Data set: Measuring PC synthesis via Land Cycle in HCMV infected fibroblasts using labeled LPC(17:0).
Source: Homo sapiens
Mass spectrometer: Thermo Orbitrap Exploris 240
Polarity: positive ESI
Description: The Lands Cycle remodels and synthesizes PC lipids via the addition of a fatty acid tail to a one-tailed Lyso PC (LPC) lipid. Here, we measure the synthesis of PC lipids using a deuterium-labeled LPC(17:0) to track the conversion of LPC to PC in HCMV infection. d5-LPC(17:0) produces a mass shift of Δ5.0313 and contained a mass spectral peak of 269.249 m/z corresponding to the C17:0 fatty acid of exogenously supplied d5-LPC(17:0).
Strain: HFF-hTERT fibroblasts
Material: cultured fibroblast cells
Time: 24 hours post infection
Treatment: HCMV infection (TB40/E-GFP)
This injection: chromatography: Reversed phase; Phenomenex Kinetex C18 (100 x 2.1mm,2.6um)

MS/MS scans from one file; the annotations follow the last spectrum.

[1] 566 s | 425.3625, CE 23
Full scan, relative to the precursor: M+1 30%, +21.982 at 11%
strong (>30%): 425.363 [C26H49O4+ precursor]
medium (5-30%): 81.070 [C6H9+] 155.143 [C10H19O+]
weak (<5%): 57.070 [C4H9+] 71.085 [C5H11+] 85.101 [C6H13+] 95.086 [C7H11+] 99.080 [C6H11O+] 127.112 [C8H15O+] 183.175 [C12H23O+] 202.078 337.095 402.950 417.871
[2] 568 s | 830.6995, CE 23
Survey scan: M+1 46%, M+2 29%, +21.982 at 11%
strong (>30%): 184.073 [C5H15NO4P+]
medium (5-30%): 202.078 830.702 [C48H97NO7P+ precursor]
weak (<5%): 465.735 486.272 555.718 646.496 657.781 689.643 [C45H85O4+ loss of C3H12NO3P]
[3] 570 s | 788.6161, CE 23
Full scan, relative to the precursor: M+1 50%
strong (>30%): 184.073 [C5H15NO4P+]
medium (5-30%): 202.078 603.534 [C39H71O4+ loss of C5H16NO4P] 788.612 [C44H87NO8P+ precursor]
[4] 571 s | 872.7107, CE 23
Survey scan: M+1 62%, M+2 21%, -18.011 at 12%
strong (>30%): 184.073 [C5H15NO4P+] 872.710 [C50H99NO8P+ precursor]
weak (<5%): 202.078 687.628 [C45H83O4+ loss of C5H16NO4P]
[5] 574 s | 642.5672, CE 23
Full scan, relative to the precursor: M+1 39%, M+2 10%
strong (>30%): 102.127 202.078 425.363 [C26H49O4+] 453.394 [C28H53O4+ loss of C10H23NO2] 481.425 [C30H57O4+ loss of C8H19NO2]
medium (5-30%): 130.952 135.080 [C9H11O+] 149.127 191.107 [C12H15O2+] 191.204 203.083 369.300 [C22H41O4+] 397.331 [C24H45O4+] 544.990
[6] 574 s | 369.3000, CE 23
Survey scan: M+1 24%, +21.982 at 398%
strong (>30%): 369.300 [C22H41O4+ precursor]
medium (5-30%): 57.070 [C4H9+] 81.070 [C6H9+] 127.112 [C8H15O+]
weak (<5%): 61.982 71.085 99.080 [C6H11O+] 109.101 [C8H13+] 145.122 [C8H17O2+] 155.143 [C10H19O+] 202.078 203.082 225.184 227.926 327.078
[7] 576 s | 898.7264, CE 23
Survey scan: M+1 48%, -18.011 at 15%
strong (>30%): 184.073 [C5H15NO4P+]
medium (5-30%): 202.078 898.725 [C52H101NO8P+ precursor]
[8] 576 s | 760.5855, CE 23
strong (>30%): 184.073 [C5H15NO4P+]
medium (5-30%): 202.078 299.062 300.062 301.058 355.070 417.035 429.087 431.086 505.106 760.583 [C42H83NO8P+ precursor]
weak (<5%): 221.085 239.095 281.052 283.049 357.069 359.029 361.026 415.037 416.037 430.090 504.108
[9] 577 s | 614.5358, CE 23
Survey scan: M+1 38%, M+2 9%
strong (>30%): 202.077 397.331 [C24H45O4+] 425.362 [C26H49O4+ loss of C10H23NO2] 453.393 [C28H53O4+ loss of C8H19NO2]
medium (5-30%): 65.908 70.880 120.945 244.281 344.107 358.068 369.301 415.254 460.185 597.979
[10] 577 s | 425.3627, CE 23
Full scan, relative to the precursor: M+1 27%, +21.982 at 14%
strong (>30%): 425.362 [C26H49O4+ precursor]
medium (5-30%): 81.070 [C6H9+] 127.112 [C8H15O+] 155.143 [C10H19O+] 202.077
weak (<5%): 53.022 57.070 [C4H9+] 70.929 71.086 [C5H11+] 85.101 [C6H13+] 95.085 [C7H11+] 99.080 [C6H11O+] 109.101 [C8H13+] 144.116 150.020 155.136 183.174 [C12H23O+] 299.676
[11] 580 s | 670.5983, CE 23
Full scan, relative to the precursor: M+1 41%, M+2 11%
strong (>30%): 102.128 202.078 397.331 [C24H45O4+] 425.363 [C26H49O4+] 453.395 481.425 [C30H57O4+ loss of C10H23NO2] 509.455 [C32H61O4+ loss of C8H19NO2]
medium (5-30%): 123.899 147.103 203.083 369.300 [C22H41O4+]
[12] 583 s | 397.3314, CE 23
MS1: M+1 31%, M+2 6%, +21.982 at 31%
strong (>30%): 397.331 [C24H45O4+ precursor]
medium (5-30%): 57.070 [C4H9+] 81.070 [C6H9+] 127.112 [C8H15O+] 155.143 [C10H19O+]
weak (<5%): 61.056 67.054 [C5H7+] 71.085 [C5H11+] 85.101 [C6H13+] 95.085 [C7H11+] 99.080 [C6H11O+] 109.101 [C8H13+] 115.027 137.132 [C10H17+] 164.971 202.077 248.821 325.075 380.352
[13] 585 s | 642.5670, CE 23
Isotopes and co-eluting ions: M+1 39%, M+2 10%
strong (>30%): 425.361 [C26H49O4+] 453.393 [C28H53O4+ loss of C10H23NO2] 481.424 [C30H57O4+ loss of C8H19NO2]
medium (5-30%): 81.886 96.039 97.914 102.128 120.883 150.932 191.107 [C12H15O2+] 199.804 202.078 397.330 [C24H45O4+] 425.329 452.208
[14] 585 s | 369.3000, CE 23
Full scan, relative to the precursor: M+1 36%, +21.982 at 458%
strong (>30%): 369.300 [C22H41O4+ precursor]
medium (5-30%): 57.070 [C4H9+] 81.070 [C6H9+] 127.112 [C8H15O+] 202.078
weak (<5%): 71.085 99.081 [C6H11O+] 109.101 [C8H13+] 145.122 155.143 [C10H19O+] 200.106 225.185 [C14H25O2+ loss of C8H16O2] 346.998 366.935
[15] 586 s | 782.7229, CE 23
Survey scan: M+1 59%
strong (>30%): 102.128 723.493
medium (5-30%): 123.967 177.996 184.073 [C9H12O4+•] 202.078 278.326 599.502
[16] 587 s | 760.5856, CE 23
strong (>30%): 184.073 [C5H15NO4P+]
medium (5-30%): 149.045 [C5H9O5+] 202.078 281.052 299.061 300.062 301.058 355.070 357.068 359.029 416.038 417.035 429.089 430.090 431.087 505.104 760.584 [C42H83NO8P+ precursor]
weak (<5%): 239.095 360.030 361.028 415.038 504.107
[17] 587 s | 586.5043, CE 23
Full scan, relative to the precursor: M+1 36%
strong (>30%): 202.078 397.331 [C24H45O4+ loss of C10H23NO2] 425.362 [C26H49O4+ loss of C8H19NO2]
medium (5-30%): 89.060 133.086 180.888 369.300 [C22H41O4+] 528.060 569.426
[18] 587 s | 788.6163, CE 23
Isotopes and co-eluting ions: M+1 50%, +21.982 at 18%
strong (>30%): 184.073 [C5H15NO4P+]
medium (5-30%): 202.078 603.535 [C39H71O4+ loss of C5H16NO4P] 788.614 [C44H87NO8P+ precursor]
weak (<5%): 185.076 509.407
[19] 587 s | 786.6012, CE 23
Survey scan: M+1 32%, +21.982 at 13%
strong (>30%): 184.073 [C5H15NO4P+]
medium (5-30%): 102.128 [C6H16N+] 202.078 786.598 [C44H85NO8P+ precursor]
weak (<5%): 113.140 155.900 207.998 222.259 227.265 229.086 270.186
[20] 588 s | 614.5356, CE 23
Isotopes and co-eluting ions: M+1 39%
strong (>30%): 202.078 397.331 [C24H45O4+] 425.362 [C26H49O4+ loss of C10H23NO2] 453.393 [C28H53O4+ loss of C8H19NO2]
medium (5-30%): 95.936 102.128 152.855 332.841 357.068 359.066 369.300 [C22H41O4+] 415.256 521.416
[21] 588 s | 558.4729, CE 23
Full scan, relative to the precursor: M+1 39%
strong (>30%): 202.077 369.300 [C22H41O4+ loss of C10H23NO2] 397.331 [C24H45O4+ loss of C8H19NO2]
medium (5-30%): 133.086 313.677
[22] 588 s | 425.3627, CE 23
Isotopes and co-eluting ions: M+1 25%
strong (>30%): 425.362 [C26H49O4+ precursor]
medium (5-30%): 81.070 [C6H9+] 95.085 [C7H11+] 155.143 [C10H19O+] 202.078
weak (<5%): 51.009 57.070 [C4H9+] 71.085 [C5H11+] 85.101 [C6H13+] 99.080 [C6H11O+] 109.101 [C8H13+] 124.007 127.112 [C8H15O+] 137.132 [C10H17+] 169.906 178.889 183.175 [C12H23O+] 274.725 393.093 396.864 402.098
[23] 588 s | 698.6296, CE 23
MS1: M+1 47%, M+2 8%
strong (>30%): 102.128 202.078 369.122 397.331 [C24H45O4+] 481.425 [C30H57O4+] 509.456 [C32H61O4+ loss of C10H23NO2] 537.487 [C34H65O4+ loss of C8H19NO2]
medium (5-30%): 124.080 221.084 225.043 239.095 278.249 295.103 299.061 323.374 330.932 339.263 425.362 [C26H49O4+] 453.394 [C28H53O4+] 470.319 655.636 684.526
[24] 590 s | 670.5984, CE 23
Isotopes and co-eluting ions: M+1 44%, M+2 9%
strong (>30%): 102.127 202.078 453.393 [C28H53O4+] 481.424 [C30H57O4+ loss of C10H23NO2] 509.455 [C32H61O4+ loss of C8H19NO2]
medium (5-30%): 87.984 200.246 203.081 226.230 344.828 369.300 [C22H41O4+] 397.331 [C24H45O4+] 425.361 473.706
[25] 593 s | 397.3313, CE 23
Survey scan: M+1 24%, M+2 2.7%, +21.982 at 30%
strong (>30%): 397.331 [C24H45O4+ precursor]
medium (5-30%): 57.070 [C4H9+] 81.070 [C6H9+] 127.112 [C8H15O+] 155.143 [C10H19O+]
weak (<5%): 51.977 67.054 [C5H7+] 71.086 [C5H11+] 85.101 [C6H13+] 95.085 [C7H11+] 99.080 [C6H11O+] 109.101 [C8H13+] 134.118 137.133 [C10H17+] 161.186 173.892 188.775 196.149 202.078 253.217 [C16H29O2+ loss of C8H16O2] 380.354

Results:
1 (425.3625): The ion is C26H49O4+. Possibly formed in the source. (p = 1.00)
2 (830.6995): Lipid: PC O-40:1 (C48H96NO7P, [M+H]+).
3 (788.6161): Lipid: PC 36:1 (C44H86NO8P, [M+H]+).
4 (872.7107): PC 42:1, C50H98NO8P, [M+H]+; phosphatidylcholine by its class-specific fragments.
5 (642.5672): The ion is C38H76NO6+. (p = 1.00)
6 (369.3000): The ion is C22H41O4+. Class: Fatty Acyls.
7 (898.7264): Lipid: PC 44:2 (C52H100NO8P, [M+H]+).
8 (760.5855): Likely formula C42H82NO8P ([M+H]+, ion C42H83NO8P+). (p = 0.93)
9 (614.5358): Likely formula C36H68O6 ([M+NH4]+, ion C36H72NO6+).
10 (425.3627): The ion is C26H49O4+. Possibly formed in the source. (p = 1.00)
11 (670.5983): The ion is C40H80NO6+.
12 (397.3314): The ion is C24H45O4+. Class: Fatty Acyls. (p = 0.99)
13 (642.5670): The ion is C38H76NO6+. (p = 1.00)
14 (369.3000): The ion is C22H41O4+. Class: Fatty Acyls. (p = 1.00)
15 (782.7229): The ion is C48H96NO6+. (p = 0.95)
16 (760.5856): Likely formula C42H82NO8P ([M+H]+, ion C42H83NO8P+).
17 (586.5043): Tentative composition C34H68NO6+.
18 (788.6163): Fragments are those of a phosphatidylcholine. Mass fits PC 36:1, C44H86NO8P, as [M+H]+. Sum composition; the individual chains are not resolved.
19 (786.6012): [M+H]+ of PC 36:2, C44H84NO8P (rule-based lipid annotation).
20 (614.5356): The ion is C36H72NO6+.
21 (558.4729): Likely formula C32H60O6 ([M+NH4]+, ion C32H64NO6+). (p = 0.99).
Candidates for C32H60O6 [M+NH4]+, with the chance of each: 8% 2,2-bis(octanoyloxymethyl)butyl decanoate, CCCCCCCCCC(=O)OCC(CC)(COC(=O)CCCCCCC)COC(=O)CCCCCCC | 92% other
22 (425.3627): The ion is C26H49O4+. Possibly formed in the source. (p = 1.00)
23 (698.6296): The ion is C42H84NO6+.
24 (670.5984): The ion is C40H80NO6+. Class: Glycerolipids.
25 (397.3313): The ion is C24H45O4+. Possibly formed in the source. (p = 0.99)
